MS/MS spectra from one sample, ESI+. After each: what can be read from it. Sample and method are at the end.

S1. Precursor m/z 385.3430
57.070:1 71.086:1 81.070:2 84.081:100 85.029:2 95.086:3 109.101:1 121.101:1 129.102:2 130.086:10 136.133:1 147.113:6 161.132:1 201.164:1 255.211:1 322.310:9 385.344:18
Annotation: Ion C22H45N2O3+, likely [M+H]+ of C22H44N2O3; structure open. Confidence 0.99. It comes off at 6.2 min.
Peak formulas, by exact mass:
- 84.081 C5H10N+
- 130.086 C6H12NO2+
- 147.113 C6H15N2O2+
- 322.310 C21H40NO+ loss of CH5NO2
- 385.344 precursor
Ranked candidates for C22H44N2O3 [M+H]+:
- 2-amino-6-(hexadecanoylamino)hexanoic acid, CCCCCCCCCCCCCCCC(=O)NCCCCC(N)C(=O)O: 18%
- Lys-C16:0, CCCCCCCCCCCCCCCC(=O)NC(CCCCN)C(=O)O: 12%
- other: 70%

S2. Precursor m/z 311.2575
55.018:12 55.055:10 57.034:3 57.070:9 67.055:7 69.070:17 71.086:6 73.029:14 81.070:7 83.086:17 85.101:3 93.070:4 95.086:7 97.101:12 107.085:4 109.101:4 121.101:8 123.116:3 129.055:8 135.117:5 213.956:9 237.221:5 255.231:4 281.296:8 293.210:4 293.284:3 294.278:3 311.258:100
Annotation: The ion is C19H35O3+. Confidence 0.99. It comes off at 6.2 min.
Peak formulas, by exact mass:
- 55.018 C3H3O+
- 55.055 C4H7+
- 57.034 C3H5O+
- 57.070 C4H9+
- 67.055 C5H7+
- 69.070 C5H9+
- 71.086 C5H11+
- 73.029 C3H5O2+
- 81.070 C6H9+
- 83.086 C6H11+
- 85.101 C6H13+
- 93.070 C7H9+
- 95.086 C7H11+
- 97.101 C7H13+
- 107.085 C8H11+
- 109.101 C8H13+
- 121.101 C9H13+
- 123.116 C9H15+
- 129.055 C6H9O3+
- 135.117 C10H15+
- 237.221 C16H29O+ loss of C3H6O2
- 255.231 C16H31O2+ loss of C3H4O
- 311.258 precursor

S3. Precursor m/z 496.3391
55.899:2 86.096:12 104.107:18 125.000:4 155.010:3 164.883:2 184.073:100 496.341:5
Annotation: LPC 16:0, C24H50NO7P, [M+H]+; lysophosphatidylcholine by its class-specific fragments. Branching and the place of the chain on the backbone are not determined. It comes off at 6.2 min.
Peak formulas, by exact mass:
- 86.096 C5H12N+
- 104.107 C5H14NO+
- 125.000 C2H6O4P+
- 184.073 C5H15NO4P+
- 496.341 precursor

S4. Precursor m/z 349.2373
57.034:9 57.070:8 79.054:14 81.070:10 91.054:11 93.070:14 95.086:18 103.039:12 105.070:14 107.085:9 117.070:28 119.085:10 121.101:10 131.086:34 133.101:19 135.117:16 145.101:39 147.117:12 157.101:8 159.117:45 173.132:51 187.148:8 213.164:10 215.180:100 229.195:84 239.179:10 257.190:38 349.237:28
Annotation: The ion is C21H33O4+. Confidence 1.00. It comes off at 6.2 min.
Peak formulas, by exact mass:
- 57.034 C3H5O+
- 57.070 C4H9+
- 79.054 C6H7+
- 81.070 C6H9+
- 91.054 C7H7+
- 93.070 C7H9+
- 95.086 C7H11+
- 103.039 C4H7O3+
- 105.070 C8H9+
- 107.085 C8H11+
- 117.070 C9H9+
- 119.085 C9H11+
- 121.101 C9H13+
- 131.086 C10H11+
- 133.101 C10H13+
- 135.117 C10H15+
- 145.101 C11H13+
- 147.117 C11H15+
- 157.101 C12H13+
- 159.117 C12H15+
- 173.132 C13H17+
- 187.148 C14H19+
- 213.164 C16H21+
- 215.180 C16H23+
- 229.195 C17H25+
- 239.179 C18H23+
- 257.190 C18H25O+ loss of C3H8O3
- 349.237 precursor

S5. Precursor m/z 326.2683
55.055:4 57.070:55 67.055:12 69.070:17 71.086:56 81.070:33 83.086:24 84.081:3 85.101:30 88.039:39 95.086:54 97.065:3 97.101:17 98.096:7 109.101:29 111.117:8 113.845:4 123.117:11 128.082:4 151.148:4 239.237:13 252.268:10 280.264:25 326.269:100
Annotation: The ion is C19H36NO3+. Confidence 0.99. It comes off at 6.2 min.
Peak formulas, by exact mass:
- 55.055 C4H7+
- 57.070 C4H9+
- 67.055 C5H7+
- 69.070 C5H9+
- 71.086 C5H11+
- 81.070 C6H9+
- 83.086 C6H11+
- 84.081 C5H10N+
- 85.101 C6H13+
- 88.039 C3H6NO2+
- 95.086 C7H11+
- 97.065 C6H9O+
- 97.101 C7H13+
- 98.096 C6H12N+
- 109.101 C8H13+
- 111.117 C8H15+
- 123.117 C9H15+
- 151.148 C11H19+
- 239.237 C16H31O+ loss of C3H5NO2
- 252.268 C17H34N+ loss of C2H2O3
- 280.264 C18H34NO+ loss of CH2O2
- 326.269 precursor

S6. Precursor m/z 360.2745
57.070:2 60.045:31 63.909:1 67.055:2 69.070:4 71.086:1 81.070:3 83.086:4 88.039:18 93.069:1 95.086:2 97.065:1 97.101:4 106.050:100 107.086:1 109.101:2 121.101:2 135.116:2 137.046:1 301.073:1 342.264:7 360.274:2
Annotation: Ion C19H38NO5+, likely [M+H]+ of C19H37NO5; structure open. Class: Carboxylic acids and derivatives. Confidence 0.97. It comes off at 6.3 min.
Peak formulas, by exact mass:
- 60.045 C2H6NO+
- 88.039 C3H6NO2+
- 97.101 C7H13+
- 106.050 C3H8NO3+
- 342.264 C19H36NO4+ loss of H2O
- 360.274 precursor

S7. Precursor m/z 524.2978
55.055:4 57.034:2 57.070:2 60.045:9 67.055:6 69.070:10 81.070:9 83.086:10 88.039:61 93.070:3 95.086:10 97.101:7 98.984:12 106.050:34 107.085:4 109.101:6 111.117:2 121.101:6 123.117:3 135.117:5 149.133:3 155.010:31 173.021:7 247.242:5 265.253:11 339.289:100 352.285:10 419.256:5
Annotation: [M+H]+ of C24H46NO9P. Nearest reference: LPS 18:1; the fit is partial. It comes off at 6.3 min.
Peak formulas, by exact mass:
- 81.070 C6H9+
- 88.039 C3H6NO2+
- 93.070 C7H9+
- 98.984 H4O4P+
- 106.050 C3H8NO3+
- 109.101 C8H13+
- 121.101 C9H13+
- 155.010 C3H8O5P+
- 173.021 C3H10O6P+
- 265.253 C18H33O+
- 339.289 C21H39O3+
- 352.285 C21H38NO3+

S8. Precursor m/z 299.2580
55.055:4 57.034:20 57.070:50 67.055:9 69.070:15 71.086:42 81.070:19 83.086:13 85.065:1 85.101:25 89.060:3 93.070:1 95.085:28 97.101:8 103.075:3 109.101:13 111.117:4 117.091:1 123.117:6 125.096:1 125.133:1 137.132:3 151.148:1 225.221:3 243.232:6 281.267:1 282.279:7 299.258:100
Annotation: The ion is C18H35O3+. Class: Glycerolipids. Confidence 1.00. It comes off at 6.3 min.
Peak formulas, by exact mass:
- 55.055 C4H7+
- 57.034 C3H5O+
- 57.070 C4H9+
- 67.055 C5H7+
- 69.070 C5H9+
- 71.086 C5H11+
- 81.070 C6H9+
- 83.086 C6H11+
- 85.101 C6H13+
- 95.085 C7H11+
- 97.101 C7H13+
- 103.075 C5H11O2+
- 109.101 C8H13+
- 111.117 C8H15+
- 123.117 C9H15+
- 137.132 C10H17+
- 225.221 C15H29O+ loss of C3H6O2
- 243.232 C15H31O2+ loss of C3H4O
- 299.258 precursor

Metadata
Source given for the study: environmental samples
Mass spectrometer: Q Exactive
Method: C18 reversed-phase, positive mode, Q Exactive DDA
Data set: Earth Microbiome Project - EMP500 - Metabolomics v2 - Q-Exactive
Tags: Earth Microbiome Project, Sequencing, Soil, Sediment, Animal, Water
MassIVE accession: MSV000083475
